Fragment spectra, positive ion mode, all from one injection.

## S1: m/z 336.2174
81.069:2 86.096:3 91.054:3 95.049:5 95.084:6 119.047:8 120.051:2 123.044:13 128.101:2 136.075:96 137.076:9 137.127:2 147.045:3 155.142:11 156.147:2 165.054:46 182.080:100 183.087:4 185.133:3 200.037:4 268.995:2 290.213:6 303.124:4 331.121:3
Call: [M+H]+ of C10:0 N-Acyl Tyrosine (C19H29NO4); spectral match. CCCCCCCCCC(=O)NC(Cc1ccc(O)cc1)C(=O)O. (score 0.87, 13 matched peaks). RT 3.7 min.
Annotated peaks: 81.069: C6H9+; 91.054: C7H7+ benzyl/tropylium; 95.049: C6H7O+ (*c1ccc(O)cc1); 95.084: C7H11+; 119.047: C8H7O+; 123.044: C7H7O2+; 136.075: C8H10NO+ tyrosine immonium; 155.142: C10H19O+ (*C(=O)CCCCCCCCC); 165.054: C9H9O3+ (*C(Cc1ccc(O)cc1)C(=O)O); 182.080: C9H12NO3+ (*NC(Cc1ccc(O)cc1)C(=O)O)

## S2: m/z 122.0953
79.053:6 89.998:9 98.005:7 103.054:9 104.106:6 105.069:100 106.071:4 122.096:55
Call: The ion is C8H12N+. Confidence 1.00. RT 6.5 min.
Annotated peaks: 79.053: C6H7+; 105.069: C8H9+; 122.096: precursor

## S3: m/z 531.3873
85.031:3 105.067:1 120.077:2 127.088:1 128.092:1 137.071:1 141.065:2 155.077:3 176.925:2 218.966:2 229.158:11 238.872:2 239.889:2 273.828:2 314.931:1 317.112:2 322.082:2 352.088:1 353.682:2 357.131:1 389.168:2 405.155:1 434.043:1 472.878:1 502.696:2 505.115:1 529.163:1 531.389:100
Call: No annotation. RT 5.8 min.

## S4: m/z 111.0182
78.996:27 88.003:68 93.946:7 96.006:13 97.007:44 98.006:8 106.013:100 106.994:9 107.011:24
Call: No confident match or formula. RT 8.9 min.

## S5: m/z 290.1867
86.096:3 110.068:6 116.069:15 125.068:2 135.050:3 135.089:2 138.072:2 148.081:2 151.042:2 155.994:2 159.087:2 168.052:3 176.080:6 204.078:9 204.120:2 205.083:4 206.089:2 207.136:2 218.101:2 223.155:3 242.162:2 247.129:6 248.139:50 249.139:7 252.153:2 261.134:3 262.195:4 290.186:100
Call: The ion is C16H24N3O2+. Confidence 0.93. RT 3.2 min.
Annotated peaks: 86.096: C5H12N+; 116.069: C5H10NO2+; 176.080: C9H10N3O+; 207.136: C13H19O2+; 242.162: C15H20N3+; 247.129: C13H17N3O2+•; 248.139: C13H18N3O2+; 290.186: precursor

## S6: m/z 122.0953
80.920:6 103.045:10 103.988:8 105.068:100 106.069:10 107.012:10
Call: The ion is C8H12N+. Class: Benzene and substituted derivatives. Confidence 1.00. RT 6.1 min.
Annotated peaks: 105.068: C8H9+

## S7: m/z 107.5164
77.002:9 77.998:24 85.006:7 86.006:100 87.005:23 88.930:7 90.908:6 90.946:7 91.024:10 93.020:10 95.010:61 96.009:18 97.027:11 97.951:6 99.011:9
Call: Unassigned. RT 10.1 min.

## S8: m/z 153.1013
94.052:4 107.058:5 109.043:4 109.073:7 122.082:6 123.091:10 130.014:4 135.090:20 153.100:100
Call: C8H13N2O+; most likely C8H12N2O as [M+H]+. No structure assigned. Confidence 0.91. RT 11.4 min.
Candidates for C8H12N2O [M+H]+, with the chance of each: 2-(3,6-dimethylpyrazin-2-yl)ethanol, Cc1cnc(C)c(CCO)n1, p=0.30; 2-(5,6-dimethylpyrazin-2-yl)ethanol, Cc1ncc(CCO)nc1C, p=0.07; Cc1cnc(CCO)c(C)n1 (in silico), p=0.06; other, p=0.57
Annotated peaks: 94.052: C5H6N2+•; 122.082: C7H10N2+•; 123.091: C7H11N2+; 135.090: C8H11N2+; 153.100: precursor

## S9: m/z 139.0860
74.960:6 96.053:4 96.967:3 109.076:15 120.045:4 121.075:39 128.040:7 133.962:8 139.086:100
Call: C7H11N2O+; most likely C7H10N2O as [M+H]+. No structure assigned. Confidence 0.95. RT 5.6 min.
Candidates for C7H10N2O [M+H]+, with the chance of each: CCc1cncc(CO)n1 (in silico), p=0.12; 5,6-diaminobicyclo[2.2.1]hepta-2,4-dien-1-ol, NC1=C2C=CC(O)(C2)C1N, p=0.07; 3-(2-methyl-1H-imidazol-5-yl)prop-2-en-1-ol, Cc1ncc(C=CCO)[nH]1, p=0.05; other, p=0.76
Annotated peaks: 109.076: C6H9N2+; 121.075: C7H9N2+; 139.086: precursor

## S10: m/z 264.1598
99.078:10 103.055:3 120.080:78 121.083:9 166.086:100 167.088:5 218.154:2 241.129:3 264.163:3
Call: Level 2: Phe-C6:0 | C15H21NO3 | [M+H]+ | CCCCCC(=O)NC(Cc1ccccc1)C(=O)O. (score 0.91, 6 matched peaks). RT 3.2 min.
Annotated peaks: 103.055: C8H7+; 120.080: C8H10N+ phenylalanine immonium; 166.086: C9H12NO2+ (*NC(Cc1ccccc1)C(=O)O)

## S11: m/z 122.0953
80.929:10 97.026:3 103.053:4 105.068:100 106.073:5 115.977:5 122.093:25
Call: The ion is C8H12N+. Class: Benzene and substituted derivatives. Confidence 1.00. RT 6.3 min.
Annotated peaks: 105.068: C8H9+

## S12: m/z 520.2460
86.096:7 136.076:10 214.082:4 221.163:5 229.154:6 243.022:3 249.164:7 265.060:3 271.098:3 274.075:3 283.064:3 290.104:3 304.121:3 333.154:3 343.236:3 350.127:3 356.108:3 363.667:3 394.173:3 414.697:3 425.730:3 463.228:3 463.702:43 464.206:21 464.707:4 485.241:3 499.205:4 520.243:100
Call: Unknown. RT 3.6 min.

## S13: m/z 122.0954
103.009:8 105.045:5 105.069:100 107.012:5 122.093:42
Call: The ion is C8H12N+. Class: Benzene and substituted derivatives. Confidence 0.99. RT 6.9 min.
Annotated peaks: 105.069: C8H9+

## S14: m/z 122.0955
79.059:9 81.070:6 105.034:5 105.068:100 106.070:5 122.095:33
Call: The ion is C8H12N+. Class: Benzene and substituted derivatives. Confidence 1.00. RT 3.6 min.
Annotated peaks: 81.070: C6H9+; 105.068: C8H9+; 122.095: precursor

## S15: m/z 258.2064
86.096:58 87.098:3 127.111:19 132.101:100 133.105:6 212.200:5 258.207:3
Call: C14H28NO3+; most likely C14H27NO3 as [M+H]+. No structure assigned. Class: Carboxylic acids and derivatives. Confidence 1.00. RT 3.7 min.
Candidates for C14H27NO3 [M+H]+, with the chance of each: Leu-C8:0, CCCCCCCC(=O)NC(CC(C)C)C(=O)O, p=0.14; 3-methyl-2-(octanoylamino)pentanoic acid, CCCCCCCC(=O)NC(C(=O)O)C(C)CC (in silico), p=0.06; other, p=0.80
Annotated peaks: 86.096: C5H12N+; 127.111: C8H15O+; 132.101: C6H14NO2+; 212.200: C13H26NO+; 258.207: precursor

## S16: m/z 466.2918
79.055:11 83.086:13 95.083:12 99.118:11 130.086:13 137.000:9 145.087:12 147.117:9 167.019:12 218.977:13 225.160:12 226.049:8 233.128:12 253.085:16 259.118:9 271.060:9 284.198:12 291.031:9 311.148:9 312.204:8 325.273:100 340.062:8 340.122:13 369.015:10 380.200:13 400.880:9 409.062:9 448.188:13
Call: [M+H]+ of LPE 17:1, C22H44NO7P (rule-based lipid annotation). Double-bond position and branching are not determined. RT 4.5 min.
Annotated peaks: 83.086: C6H11+; 130.086: C6H12NO2+; 145.087: C10H11N+•; 167.019: C7H5NO4+•; 225.160: C10H26O3P+; 233.128: C11H22O3P+; 325.273: C20H37O3+

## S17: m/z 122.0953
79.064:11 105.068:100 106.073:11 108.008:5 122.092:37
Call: The ion is C8H12N+. Class: Benzene and substituted derivatives. Confidence 1.00. RT 6.3 min.
Annotated peaks: 105.068: C8H9+

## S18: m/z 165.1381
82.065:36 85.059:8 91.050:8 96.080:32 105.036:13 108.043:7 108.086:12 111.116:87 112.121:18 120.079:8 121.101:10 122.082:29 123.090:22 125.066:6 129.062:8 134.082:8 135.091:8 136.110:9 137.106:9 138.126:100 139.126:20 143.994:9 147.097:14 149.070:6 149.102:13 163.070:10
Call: C10H17N2+; most likely C10H16N2 as [M+H]+. No structure assigned. Confidence 0.90. RT 3.2 min.
Candidates for C10H16N2 [M+H]+, with the chance of each: 2,5-diisocyano-2,5-dimethylhexane, [C-]#[N+]C(C)(C)CCC(C)(C)[N+]#[C-], p=0.30; 1,8-diisocyanooctane, [C-]#[N+]CCCCCCCC[N+]#[C-], p=0.15; 2,2,5,5-tetramethylhexanedinitrile, CC(C)(C#N)CCC(C)(C)C#N, p=0.11; 2,5-diisocyano-2,4-dimethylhexane, [C-]#[N+]C(C)C(C)CC(C)(C)[N+]#[C-], p=0.05; other, p=0.39
Annotated peaks: 82.065: C5H8N+; 96.080: C6H10N+; 111.116: C8H15+; 120.079: C8H10N+; 121.101: C9H13+; 123.090: C7H11N2+; 135.091: C8H11N2+; 136.110: C9H14N+; 137.106: C8H13N2+; 138.126: C9H16N+

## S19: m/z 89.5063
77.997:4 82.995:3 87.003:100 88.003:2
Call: Not annotated. RT 10.2 min.

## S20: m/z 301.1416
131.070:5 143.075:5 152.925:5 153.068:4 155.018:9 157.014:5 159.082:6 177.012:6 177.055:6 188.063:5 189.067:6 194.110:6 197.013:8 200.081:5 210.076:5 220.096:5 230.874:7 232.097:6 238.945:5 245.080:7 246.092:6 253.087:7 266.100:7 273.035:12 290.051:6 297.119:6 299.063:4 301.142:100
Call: Unknown. RT 5.0 min.

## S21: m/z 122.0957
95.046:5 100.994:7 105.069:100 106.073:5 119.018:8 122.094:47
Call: The ion is C8H12N+. Confidence 1.00. RT 6.6 min.
Annotated peaks: 105.069: C8H9+; 122.094: precursor

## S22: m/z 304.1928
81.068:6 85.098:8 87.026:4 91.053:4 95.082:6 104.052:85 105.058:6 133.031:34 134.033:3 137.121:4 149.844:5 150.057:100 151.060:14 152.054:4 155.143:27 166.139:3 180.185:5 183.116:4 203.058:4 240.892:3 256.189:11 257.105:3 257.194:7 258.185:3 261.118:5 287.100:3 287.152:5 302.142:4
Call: Level 3: C15H29NO3S | [M+H]+ | CCCCCCCCCC(=O)NC(CCSC)C(=O)O or isomer. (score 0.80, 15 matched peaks). RT 4.1 min.
Annotated peaks: 87.026: C4H7S+; 104.052: C4H10NS+; 133.031: C5H9O2S+; 150.057: C5H12NO2S+; 155.143: C10H19O+; 256.189: C14H26NO3+

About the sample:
Study organism: Escherichia coli
MS platform: maXis 4G
Study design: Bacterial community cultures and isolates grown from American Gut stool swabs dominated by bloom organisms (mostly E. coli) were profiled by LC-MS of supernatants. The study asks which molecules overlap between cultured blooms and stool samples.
Medium: tryptic soy broth
Extract: solid-phase extraction, methanol eluate
Material: culture supernatant
Title: AMG Bloom Attack
Tags: bacteria, cultures, bloom
Accession: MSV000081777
